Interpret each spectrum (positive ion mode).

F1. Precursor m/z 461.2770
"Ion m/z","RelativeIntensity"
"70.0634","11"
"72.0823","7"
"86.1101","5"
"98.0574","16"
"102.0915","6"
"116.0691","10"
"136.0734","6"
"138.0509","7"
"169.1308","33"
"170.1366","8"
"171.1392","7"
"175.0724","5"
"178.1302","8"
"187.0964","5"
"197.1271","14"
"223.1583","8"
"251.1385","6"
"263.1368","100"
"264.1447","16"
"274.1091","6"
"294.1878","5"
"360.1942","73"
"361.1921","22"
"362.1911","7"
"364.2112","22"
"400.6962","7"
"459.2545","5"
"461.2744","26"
C22H38N4NaO5+; most likely C22H38N4O5 as [M+Na]+. No structure assigned. Class: Polypeptides. This ion alone may not settle the call. Eluted at 2.6 min.
Peaks:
70.0634: C4H8N+
72.0823: C4H10N+
98.0574: C3H9NNaO+
102.0915: C5H12NO+
169.1308: C7H18N2NaO+
171.1392: C10H19O2+
178.1302: C8H17N3Na+
294.1878: C20H24NO+
360.1942: C19H26N3O4+
362.1911: C18H29NNaO5+
461.2744: C22H38N4NaO5+ (precursor)

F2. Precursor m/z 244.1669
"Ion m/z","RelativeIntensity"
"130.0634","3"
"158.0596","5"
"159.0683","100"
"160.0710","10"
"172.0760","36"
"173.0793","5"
Best structure, with high confidence: HHQ, CCCCCCCc1cc(=O)c2ccccc2[nH]1 (C16H21NO, [M+H]+). Class: Quinolines and derivatives. Eluted at 3.9 min.
Chance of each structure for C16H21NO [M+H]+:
HHQ, CCCCCCCc1cc(=O)c2ccccc2[nH]1: 1.00
none of these: 0.00
Peaks:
158.0596: C10H8NO+ (piece *Cc1cc(=O)c2ccccc2[nH]1)
172.0760: C11H10NO+ (piece *CCc1cc(=O)c2ccccc2[nH]1)

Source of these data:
Species: Pseudomonas aeruginosa
Mass spectrometer: microTOF LC
This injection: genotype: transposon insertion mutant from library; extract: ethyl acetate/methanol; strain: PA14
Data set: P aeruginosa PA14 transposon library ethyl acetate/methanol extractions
Tags: proteomics
